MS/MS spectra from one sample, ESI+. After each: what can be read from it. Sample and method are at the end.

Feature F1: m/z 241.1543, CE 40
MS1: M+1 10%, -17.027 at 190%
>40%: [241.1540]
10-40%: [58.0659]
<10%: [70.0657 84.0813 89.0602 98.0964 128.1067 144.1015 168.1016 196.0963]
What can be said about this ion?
Ion formula C12H21N2O3+; adduct and structure open. Likely class: Carboxylic acids and derivatives. (p = 1.00). Retention 34 s.
Assigned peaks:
m/z 58.0659 C3H8N+
m/z 70.0657 C4H8N+
m/z 84.0813 C5H10N+
m/z 98.0964 C6H12N+
m/z 128.1067 C7H14NO+
m/z 144.1015 C7H14NO2+ (C5H7NO lost)
m/z 168.1016 C9H14NO2+ (C3H7NO lost)
m/z 196.0963 C10H14NO3+ (C2H7N lost)
m/z 241.1540 C12H21N2O3+ precursor
Ranked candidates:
N,N-dimethyl-prolyl-proline, C[N+]1(C)CCCC1C(=O)N1CCCC1C(=O)O as [M]+, p=0.30
CN(C)CCC=CC(=O)N1CCCC1C(=O)O as [M+H]+ (in silico), p=0.03
something else, p=0.67

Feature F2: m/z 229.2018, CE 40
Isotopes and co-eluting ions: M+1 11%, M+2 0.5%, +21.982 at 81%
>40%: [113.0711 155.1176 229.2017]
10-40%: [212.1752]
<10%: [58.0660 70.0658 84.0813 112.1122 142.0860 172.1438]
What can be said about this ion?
Ion C11H25N4O+, likely [M+H]+ of C11H24N4O; structure open. (p = 0.92). Retention 37 s.
Assigned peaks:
m/z 58.0660 C3H8N+
m/z 70.0658 C4H8N+
m/z 112.1122 C7H14N+
m/z 113.0711 C5H9N2O+
m/z 155.1176 C8H15N2O+ (C3H10N2 lost)
m/z 212.1752 C11H22N3O+ (NH3 lost)
m/z 229.2017 C11H25N4O+ precursor
Ranked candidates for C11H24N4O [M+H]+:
NCCCNCCCCN1CCCNC1=O (in silico), p=0.15
N-(3-aminopropyl)-N'-(3-isocyanatopropyl)butane-1,4-diamine, NCCCNCCCCNCCCN=C=O, p=0.03
something else, p=0.82

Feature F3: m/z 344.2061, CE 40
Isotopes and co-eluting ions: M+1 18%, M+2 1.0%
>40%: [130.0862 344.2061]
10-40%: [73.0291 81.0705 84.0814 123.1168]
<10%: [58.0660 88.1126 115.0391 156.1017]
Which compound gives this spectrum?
Ion formula C17H30NO6+; adduct and structure open. (p = 0.97). Retention 41 s.
Assigned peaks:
m/z 58.0660 C3H8N+
m/z 73.0291 C3H5O2+
m/z 81.0705 C6H9+
m/z 84.0814 C5H10N+
m/z 115.0391 C5H7O3+
m/z 123.1168 C9H15+
m/z 130.0862 C6H12NO2+
m/z 344.2061 C17H30NO6+ precursor

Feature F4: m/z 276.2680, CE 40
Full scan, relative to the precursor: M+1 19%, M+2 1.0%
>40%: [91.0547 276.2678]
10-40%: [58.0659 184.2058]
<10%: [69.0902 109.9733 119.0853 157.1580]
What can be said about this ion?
Ion formula C19H34N+; adduct and structure open. (p = 1.00). Retention 44 s.
Assigned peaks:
m/z 58.0659 C3H8N+
m/z 91.0547 C7H7+
m/z 119.0853 C9H11+
m/z 184.2058 C12H26N+ (C7H8 lost)
m/z 276.2678 C19H34N+ precursor

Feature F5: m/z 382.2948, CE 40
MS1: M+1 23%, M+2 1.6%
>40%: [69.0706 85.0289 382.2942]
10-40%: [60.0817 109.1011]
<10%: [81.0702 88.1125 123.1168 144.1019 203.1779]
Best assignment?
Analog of CAR 18:2; mass difference -42.0470, -C3H6. 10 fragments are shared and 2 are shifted. Formula C22H39NO4, [M+H]+. Most simply C3H6 fewer (shorter chain), position undetermined. The link is tentative. Retention 45 s.
Assigned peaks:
m/z 60.0817 C3H10N+
m/z 69.0706 C5H9+
m/z 81.0702 C6H9+
m/z 85.0289 C4H5O2+
m/z 109.1011 C8H13+
m/z 123.1168 C9H15+
m/z 144.1019 C7H14NO2+
m/z 382.2942 C22H40NO4+ precursor

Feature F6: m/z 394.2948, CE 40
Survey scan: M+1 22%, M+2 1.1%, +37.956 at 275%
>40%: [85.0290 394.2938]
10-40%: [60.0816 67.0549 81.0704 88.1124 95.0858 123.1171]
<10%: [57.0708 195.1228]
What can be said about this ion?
Ion formula C23H40NO4+; adduct and structure open. Likely class: Fatty Acyls. (p = 1.00). Retention 48 s.
Assigned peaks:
m/z 57.0708 C4H9+
m/z 60.0816 C3H10N+
m/z 67.0549 C5H7+
m/z 81.0704 C6H9+
m/z 85.0290 C4H5O2+
m/z 88.1124 C5H14N+
m/z 95.0858 C7H11+
m/z 123.1171 C9H15+
m/z 394.2938 C23H40NO4+ precursor

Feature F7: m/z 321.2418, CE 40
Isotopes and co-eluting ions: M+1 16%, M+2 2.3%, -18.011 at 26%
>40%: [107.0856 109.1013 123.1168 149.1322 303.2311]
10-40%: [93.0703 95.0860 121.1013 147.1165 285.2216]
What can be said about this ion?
Ion formula C20H33O3+; adduct and structure open. (p = 1.00). Retention 52 s.
Assigned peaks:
m/z 93.0703 C7H9+
m/z 95.0860 C7H11+
m/z 107.0856 C8H11+
m/z 109.1013 C8H13+
m/z 121.1013 C9H13+
m/z 123.1168 C9H15+
m/z 147.1165 C11H15+
m/z 149.1322 C11H17+
m/z 285.2216 C20H29O+ (2 H2O lost)
m/z 303.2311 C20H31O2+ (H2O lost)

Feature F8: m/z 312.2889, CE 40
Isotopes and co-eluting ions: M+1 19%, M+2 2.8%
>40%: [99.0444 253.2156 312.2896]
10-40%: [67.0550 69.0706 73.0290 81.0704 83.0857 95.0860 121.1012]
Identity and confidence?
Ion C19H38NO2+, likely [M]+ of C19H38NO2; structure open. Likely class: Organonitrogen compounds. (p = 0.92). Retention 52 s.
Assigned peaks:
m/z 67.0550 C5H7+
m/z 69.0706 C5H9+
m/z 73.0290 C3H5O2+
m/z 81.0704 C6H9+
m/z 83.0857 C6H11+
m/z 95.0860 C7H11+
m/z 99.0444 C5H7O2+
m/z 121.1012 C9H13+
m/z 253.2156 C16H29O2+ (C3H9N lost)
m/z 312.2896 C19H38NO2+ precursor

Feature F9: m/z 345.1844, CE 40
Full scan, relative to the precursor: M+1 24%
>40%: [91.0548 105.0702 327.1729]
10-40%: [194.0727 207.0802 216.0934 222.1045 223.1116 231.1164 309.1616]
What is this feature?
Ion C24H25O2+, likely [M+H]+ of C24H24O2; structure open. (p = 0.93). Retention 54 s.
Assigned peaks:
m/z 91.0548 C7H7+
m/z 105.0702 C8H9+
m/z 194.0727 C14H10O+•
m/z 207.0802 C15H11O+
m/z 216.0934 C17H12+•
m/z 222.1045 C16H14O+•
m/z 223.1116 C16H15O+
m/z 231.1164 C18H15+

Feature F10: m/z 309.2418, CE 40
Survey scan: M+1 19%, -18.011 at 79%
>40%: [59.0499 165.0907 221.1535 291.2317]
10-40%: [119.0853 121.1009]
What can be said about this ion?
Ion formula C19H33O3+; adduct and structure open. (p = 0.90). Retention 54 s.
Assigned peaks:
m/z 59.0499 C3H7O+
m/z 119.0853 C9H11+
m/z 121.1009 C9H13+
m/z 165.0907 C10H13O2+
m/z 221.1535 C14H21O2+ (C5H12O lost)
m/z 291.2317 C19H31O2+ (H2O lost)

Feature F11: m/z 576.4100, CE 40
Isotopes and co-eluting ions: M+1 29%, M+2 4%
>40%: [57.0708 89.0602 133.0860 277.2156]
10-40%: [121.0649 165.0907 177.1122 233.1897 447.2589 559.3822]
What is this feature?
Ion formula C30H58NO9+; adduct and structure open. (p = 1.00). Retention 56 s.
Assigned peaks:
m/z 57.0708 C4H9+
m/z 89.0602 C4H9O2+
m/z 121.0649 C8H9O+
m/z 133.0860 C6H13O3+
m/z 165.0907 C10H13O2+
m/z 177.1122 C8H17O4+
m/z 233.1897 C16H25O+
m/z 277.2156 C18H29O2+
m/z 447.2589 C22H39O9+

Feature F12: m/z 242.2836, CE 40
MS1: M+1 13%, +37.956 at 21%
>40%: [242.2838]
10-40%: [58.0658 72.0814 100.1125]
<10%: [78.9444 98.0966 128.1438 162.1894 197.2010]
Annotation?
Ion formula C16H36N+; adduct and structure open. (p = 0.99). Retention 64 s.
Assigned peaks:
m/z 58.0658 C3H8N+
m/z 72.0814 C4H10N+
m/z 100.1125 C6H14N+
m/z 128.1438 C8H18N+
m/z 242.2838 C16H36N+ precursor
Ranked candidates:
Tetrabutylammonium, CCCC[N+](CCCC)(CCCC)CCCC as [M]+, p=0.11
Hexadecylamine, CCCCCCCCCCCCCCCCN as [M+H]+, p=0.05
butyl-ethyl-dipentylazanium, CCCCC[N+](CC)(CCCC)CCCCC as [M]+, p=0.04
something else, p=0.80

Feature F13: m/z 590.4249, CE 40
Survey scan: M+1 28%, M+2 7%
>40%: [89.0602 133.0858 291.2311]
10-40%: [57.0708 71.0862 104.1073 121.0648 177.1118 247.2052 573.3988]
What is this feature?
Ion formula C31H60NO9+; adduct and structure open. Likely class: Phenol ethers. (p = 1.00). Retention 64 s.
Assigned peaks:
m/z 57.0708 C4H9+
m/z 71.0862 C5H11+
m/z 121.0648 C8H9O+
m/z 247.2052 C17H27O+
m/z 291.2311 C19H31O2+
m/z 573.3988 C31H57O9+ (NH3 lost)

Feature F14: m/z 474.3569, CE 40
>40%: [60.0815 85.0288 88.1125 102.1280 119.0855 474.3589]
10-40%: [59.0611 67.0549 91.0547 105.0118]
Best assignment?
Ion formula C29H48NO4+; adduct and structure open. (p = 0.98). Retention 68 s.
Assigned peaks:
m/z 60.0815 C3H10N+
m/z 67.0549 C5H7+
m/z 85.0288 C4H5O2+
m/z 88.1125 C5H14N+
m/z 91.0547 C7H7+
m/z 102.1280 C6H16N+
m/z 119.0855 C9H11+
m/z 474.3589 C29H48NO4+ precursor

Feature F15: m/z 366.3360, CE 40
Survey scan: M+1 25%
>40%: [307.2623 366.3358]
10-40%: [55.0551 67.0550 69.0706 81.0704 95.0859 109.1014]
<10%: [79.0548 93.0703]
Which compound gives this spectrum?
Ion formula C23H44NO2+; adduct and structure open. (p = 1.00). Retention 69 s.
Assigned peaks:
m/z 55.0551 C4H7+
m/z 67.0550 C5H7+
m/z 69.0706 C5H9+
m/z 79.0548 C6H7+
m/z 81.0704 C6H9+
m/z 93.0703 C7H9+
m/z 95.0859 C7H11+
m/z 109.1014 C8H13+
m/z 307.2623 C20H35O2+ (C3H9N lost)
m/z 366.3358 C23H44NO2+ precursor

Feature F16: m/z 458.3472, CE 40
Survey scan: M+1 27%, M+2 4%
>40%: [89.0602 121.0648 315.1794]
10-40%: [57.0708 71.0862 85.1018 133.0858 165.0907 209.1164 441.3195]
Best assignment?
Ion formula C25H48NO6+; adduct and structure open. Likely class: Benzene and substituted derivatives. (p = 1.00). Retention 69 s.
Assigned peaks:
m/z 57.0708 C4H9+
m/z 71.0862 C5H11+
m/z 85.1018 C6H13+
m/z 121.0648 C8H9O+
m/z 165.0907 C10H13O2+
m/z 315.1794 C16H27O6+

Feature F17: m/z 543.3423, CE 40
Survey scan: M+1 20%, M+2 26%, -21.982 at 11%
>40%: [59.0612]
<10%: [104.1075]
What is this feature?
Ion formula C31H47N2O6+; adduct and structure open. This ion alone may not settle the call. (p = 0.98). Retention 74 s.
Assigned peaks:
m/z 59.0612 C2H7N2+

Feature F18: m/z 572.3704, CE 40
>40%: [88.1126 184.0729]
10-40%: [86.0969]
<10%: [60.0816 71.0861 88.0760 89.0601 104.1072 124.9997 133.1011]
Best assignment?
Ion formula C30H55NO7P+; adduct and structure open. Likely class: Glycerophospholipids. (p = 0.99). Retention 75 s.
Assigned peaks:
m/z 71.0861 C5H11+
m/z 86.0969 C5H12N+
m/z 88.1126 C5H14N+
m/z 104.1072 C5H14NO+
m/z 124.9997 C2H6O4P+
m/z 133.1011 C10H13+

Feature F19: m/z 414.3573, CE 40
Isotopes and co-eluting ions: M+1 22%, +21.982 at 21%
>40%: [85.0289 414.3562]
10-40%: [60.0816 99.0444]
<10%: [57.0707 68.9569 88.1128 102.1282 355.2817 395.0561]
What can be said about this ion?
Ion formula C24H48NO4+; adduct and structure open. (p = 1.00). Retention 83 s.
Assigned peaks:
m/z 57.0707 C4H9+
m/z 60.0816 C3H10N+
m/z 85.0289 C4H5O2+
m/z 88.1128 C5H14N+
m/z 99.0444 C5H7O2+
m/z 102.1282 C6H16N+
m/z 414.3562 C24H48NO4+ precursor

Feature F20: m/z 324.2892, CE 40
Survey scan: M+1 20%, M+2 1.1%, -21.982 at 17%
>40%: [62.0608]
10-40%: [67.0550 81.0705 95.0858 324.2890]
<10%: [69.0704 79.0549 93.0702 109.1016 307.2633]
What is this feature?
Lipid NAE 18:2 (C20H37NO2, [M+H]+); chains and positions are not fixed. (p = 0.97). Retention 85 s.
Assigned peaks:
m/z 62.0608 C2H8NO+
m/z 67.0550 C5H7+
m/z 69.0704 C5H9+
m/z 79.0549 C6H7+
m/z 81.0705 C6H9+
m/z 93.0702 C7H9+
m/z 95.0858 C7H11+
m/z 109.1016 C8H13+
m/z 307.2633 C20H35O2+ (NH3 lost)
m/z 324.2890 C20H38NO2+ precursor

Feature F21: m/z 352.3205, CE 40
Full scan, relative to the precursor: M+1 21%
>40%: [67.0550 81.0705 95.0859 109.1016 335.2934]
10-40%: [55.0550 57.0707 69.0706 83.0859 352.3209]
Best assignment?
Ion C22H42NO2+, likely [M+NH4]+ of C22H38O2; structure open. (p = 0.90). Retention 85 s.
Assigned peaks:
m/z 55.0550 C4H7+
m/z 57.0707 C4H9+
m/z 67.0550 C5H7+
m/z 69.0706 C5H9+
m/z 81.0705 C6H9+
m/z 83.0859 C6H11+
m/z 95.0859 C7H11+
m/z 109.1016 C8H13+
m/z 335.2934 C22H39O2+ (NH3 lost)
m/z 352.3209 C22H42NO2+ precursor

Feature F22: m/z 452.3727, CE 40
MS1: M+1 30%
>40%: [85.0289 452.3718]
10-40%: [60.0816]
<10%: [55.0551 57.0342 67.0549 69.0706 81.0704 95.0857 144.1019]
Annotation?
Ion formula C27H50NO4+; adduct and structure open. Likely class: Fatty Acyls. (p = 1.00). Retention 87 s.
Assigned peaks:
m/z 55.0551 C4H7+
m/z 60.0816 C3H10N+
m/z 69.0706 C5H9+
m/z 85.0289 C4H5O2+
m/z 452.3718 C27H50NO4+ precursor

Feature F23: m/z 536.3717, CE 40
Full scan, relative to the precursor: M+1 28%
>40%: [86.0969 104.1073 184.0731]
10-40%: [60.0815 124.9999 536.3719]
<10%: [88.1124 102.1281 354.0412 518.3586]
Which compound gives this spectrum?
[M+H]+ of LPC 19:1, C27H54NO7P (rule-based lipid annotation). Retention 95 s.
Assigned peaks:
m/z 60.0815 C3H10N+
m/z 86.0969 C5H12N+
m/z 88.1124 C5H14N+
m/z 102.1281 C6H16N+
m/z 104.1073 C5H14NO+
m/z 124.9999 C2H6O4P+
m/z 536.3719 C27H55NO7P+ precursor

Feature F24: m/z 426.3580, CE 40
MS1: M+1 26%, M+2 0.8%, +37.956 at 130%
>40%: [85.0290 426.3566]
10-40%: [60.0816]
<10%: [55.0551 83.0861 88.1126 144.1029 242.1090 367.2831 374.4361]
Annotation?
acylcarnitine; CAR 18:1; C25H47NO4; [M+H]+. The chain is known only by its carbons and double bonds. Retention 96 s.
Assigned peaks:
m/z 60.0816 C3H10N+
m/z 85.0290 C4H5O2+
m/z 426.3566 C25H48NO4+ precursor

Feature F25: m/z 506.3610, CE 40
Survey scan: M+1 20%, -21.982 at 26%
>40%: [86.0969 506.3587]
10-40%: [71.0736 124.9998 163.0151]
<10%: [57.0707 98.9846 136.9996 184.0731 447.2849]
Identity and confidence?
Ion formula C26H53NO6P+; adduct and structure open. (p = 1.00). Retention 107 s.
Assigned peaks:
m/z 57.0707 C4H9+
m/z 86.0969 C5H12N+
m/z 98.9846 H4O4P+
m/z 124.9998 C2H6O4P+
m/z 136.9996 C3H6O4P+
m/z 163.0151 C5H8O4P+
m/z 506.3587 C26H53NO6P+ precursor

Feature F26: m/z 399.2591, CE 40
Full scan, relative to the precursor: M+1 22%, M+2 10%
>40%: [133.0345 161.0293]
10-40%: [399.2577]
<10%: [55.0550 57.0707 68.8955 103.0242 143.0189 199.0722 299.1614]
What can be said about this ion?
Not annotated. Retention 120 s.

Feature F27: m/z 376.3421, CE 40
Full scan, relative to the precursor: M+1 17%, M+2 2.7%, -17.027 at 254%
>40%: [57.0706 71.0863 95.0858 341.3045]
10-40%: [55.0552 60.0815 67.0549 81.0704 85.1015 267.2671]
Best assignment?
Ion formula C21H46NO4+; adduct and structure open. (p = 0.99). Retention 177 s.
Assigned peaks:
m/z 55.0552 C4H7+
m/z 57.0706 C4H9+
m/z 67.0549 C5H7+
m/z 71.0863 C5H11+
m/z 81.0704 C6H9+
m/z 85.1015 C6H13+
m/z 95.0858 C7H11+
m/z 341.3045 C21H41O3+ (H2O + NH3 lost)

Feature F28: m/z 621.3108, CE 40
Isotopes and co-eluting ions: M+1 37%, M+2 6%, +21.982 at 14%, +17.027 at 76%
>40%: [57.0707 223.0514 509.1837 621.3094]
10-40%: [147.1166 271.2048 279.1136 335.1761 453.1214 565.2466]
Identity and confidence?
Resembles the [M+H]+ spectrum of Bis (2,4-di-tert-butylphenyl) pentaerythritol diphosphite (CC(C)(C)c1ccc(OP2OCC3(CO2)COP(Oc2ccc(C(C)(C)C)cc2C(C)(C)C)OC3)c(C(C)(C)C)c1, m/z 605.3155); the precursor differs by +O. (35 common, 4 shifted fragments) So [M+H]+ of C33H50O7P2. Likely change: an extra oxygen (hydroxylated or oxidized form). The formula is firmer than the structure. Retention 194 s.
Assigned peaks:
m/z 57.0707 C4H9+
m/z 147.1166 C11H15+
m/z 271.2048 C19H27O+
m/z 453.1214 C21H27O7P2+
m/z 509.1837 C25H35O7P2+
m/z 621.3094 C33H51O7P2+ precursor

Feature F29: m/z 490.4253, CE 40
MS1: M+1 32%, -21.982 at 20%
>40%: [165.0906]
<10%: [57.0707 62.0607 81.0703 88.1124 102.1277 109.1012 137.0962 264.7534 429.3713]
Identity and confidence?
Ion formula C31H56NO3+; adduct and structure open. (p = 0.96). Retention 200 s.
Assigned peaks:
m/z 88.1124 C5H14N+
m/z 137.0962 C9H13O+
m/z 165.0906 C10H13O2+

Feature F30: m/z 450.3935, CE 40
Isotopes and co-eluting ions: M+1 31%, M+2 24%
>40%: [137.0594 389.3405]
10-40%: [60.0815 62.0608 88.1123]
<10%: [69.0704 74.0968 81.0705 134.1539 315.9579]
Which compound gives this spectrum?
Ion formula C28H52NO3+; adduct and structure open. (p = 0.93). Retention 203 s.
Assigned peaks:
m/z 60.0815 C3H10N+
m/z 62.0608 C2H8NO+
m/z 88.1123 C5H14N+
m/z 137.0594 C8H9O2+
m/z 389.3405 C26H45O2+ (C2H7NO lost)

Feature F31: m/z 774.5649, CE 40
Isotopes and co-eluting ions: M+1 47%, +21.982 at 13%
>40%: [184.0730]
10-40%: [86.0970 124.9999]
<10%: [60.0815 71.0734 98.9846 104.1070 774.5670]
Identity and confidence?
Ion formula C42H81NO9P+; adduct and structure open. (p = 0.95). Retention 212 s.
Assigned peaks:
m/z 60.0815 C3H10N+
m/z 86.0970 C5H12N+
m/z 98.9846 H4O4P+
m/z 124.9999 C2H6O4P+
m/z 774.5670 C42H81NO9P+ precursor

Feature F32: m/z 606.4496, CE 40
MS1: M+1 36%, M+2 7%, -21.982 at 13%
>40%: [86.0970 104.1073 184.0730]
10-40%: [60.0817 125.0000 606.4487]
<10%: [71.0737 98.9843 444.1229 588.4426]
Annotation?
Fragments are those of a lysophosphatidylcholine. Mass fits LPC 24:1, C32H64NO7P, as [M+H]+. Retention 213 s.
Assigned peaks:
m/z 60.0817 C3H10N+
m/z 86.0970 C5H12N+
m/z 98.9843 H4O4P+
m/z 104.1073 C5H14NO+
m/z 125.0000 C2H6O4P+
m/z 588.4426 C32H63NO6P+ (H2O lost)
m/z 606.4487 C32H65NO7P+ precursor

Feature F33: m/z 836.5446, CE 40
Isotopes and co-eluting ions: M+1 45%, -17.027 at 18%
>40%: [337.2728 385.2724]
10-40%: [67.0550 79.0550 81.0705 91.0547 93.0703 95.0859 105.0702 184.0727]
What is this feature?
Ion formula C46H79NO10P+; adduct and structure open. (p = 0.98). Retention 228 s.
Assigned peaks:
m/z 67.0550 C5H7+
m/z 79.0550 C6H7+
m/z 81.0705 C6H9+
m/z 91.0547 C7H7+
m/z 93.0703 C7H9+
m/z 95.0859 C7H11+
m/z 105.0702 C8H9+
m/z 337.2728 C21H37O3+
m/z 385.2724 C18H42O6P+

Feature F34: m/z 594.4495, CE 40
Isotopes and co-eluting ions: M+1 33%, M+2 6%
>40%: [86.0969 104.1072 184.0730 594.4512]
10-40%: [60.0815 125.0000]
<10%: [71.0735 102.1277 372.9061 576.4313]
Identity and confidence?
[M+H]+ of LPC 23:0, C31H64NO7P (rule-based lipid annotation). Retention 243 s.
Assigned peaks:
m/z 60.0815 C3H10N+
m/z 86.0969 C5H12N+
m/z 102.1277 C6H16N+
m/z 104.1072 C5H14NO+
m/z 125.0000 C2H6O4P+
m/z 594.4512 C31H65NO7P+ precursor

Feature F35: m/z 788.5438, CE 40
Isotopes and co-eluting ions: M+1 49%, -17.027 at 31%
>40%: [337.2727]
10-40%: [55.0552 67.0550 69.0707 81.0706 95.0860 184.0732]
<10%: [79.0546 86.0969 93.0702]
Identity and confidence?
Lipid PS 36:2 (C42H78NO10P, [M+H]+); chains and positions are not fixed. (p = 0.97). Retention 250 s.
Assigned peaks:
m/z 55.0552 C4H7+
m/z 67.0550 C5H7+
m/z 69.0707 C5H9+
m/z 79.0546 C6H7+
m/z 81.0706 C6H9+
m/z 86.0969 C5H12N+
m/z 93.0702 C7H9+
m/z 95.0860 C7H11+
m/z 337.2727 C21H37O3+

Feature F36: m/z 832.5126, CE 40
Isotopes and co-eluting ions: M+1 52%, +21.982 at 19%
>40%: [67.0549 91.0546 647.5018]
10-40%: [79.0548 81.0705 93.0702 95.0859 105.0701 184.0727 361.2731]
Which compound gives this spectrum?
Lipid: PS 40:8 (C46H74NO10P, [M+H]+). Retention 259 s.
Assigned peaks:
m/z 67.0549 C5H7+
m/z 79.0548 C6H7+
m/z 81.0705 C6H9+
m/z 91.0546 C7H7+
m/z 93.0702 C7H9+
m/z 95.0859 C7H11+
m/z 105.0701 C8H9+
m/z 361.2731 C23H37O3+

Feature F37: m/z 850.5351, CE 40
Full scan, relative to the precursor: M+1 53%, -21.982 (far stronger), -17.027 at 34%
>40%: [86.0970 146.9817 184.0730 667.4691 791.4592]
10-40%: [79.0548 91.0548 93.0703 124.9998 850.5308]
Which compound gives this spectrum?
Ion formula C48H78NNaO8P+; adduct and structure open. (p = 0.92). Retention 266 s.
Assigned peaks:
m/z 79.0548 C6H7+
m/z 86.0970 C5H12N+
m/z 91.0548 C7H7+
m/z 93.0703 C7H9+
m/z 146.9817 C2H5NaO4P+
m/z 850.5308 C48H78NNaO8P+ precursor

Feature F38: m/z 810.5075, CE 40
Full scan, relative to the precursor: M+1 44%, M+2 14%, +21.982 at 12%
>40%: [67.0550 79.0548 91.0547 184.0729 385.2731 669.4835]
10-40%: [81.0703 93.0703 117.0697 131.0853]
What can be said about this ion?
Ion formula C47H73NO8P+; adduct and structure open. Likely class: Glycerophospholipids. (p = 0.97). Retention 269 s.
Assigned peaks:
m/z 67.0550 C5H7+
m/z 79.0548 C6H7+
m/z 81.0703 C6H9+
m/z 91.0547 C7H7+
m/z 93.0703 C7H9+
m/z 117.0697 C9H9+
m/z 131.0853 C10H11+

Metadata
Source: Mus musculus
Instrument: Thermo Q Exactive Plus Orbitrap
Genotype: Fgf21 floxed control (wild type)
Material: heart
Method: positive ion mode, reversed phase C18
Treatment: transverse aortic constriction
Time: 2 weeks post-surgery
Run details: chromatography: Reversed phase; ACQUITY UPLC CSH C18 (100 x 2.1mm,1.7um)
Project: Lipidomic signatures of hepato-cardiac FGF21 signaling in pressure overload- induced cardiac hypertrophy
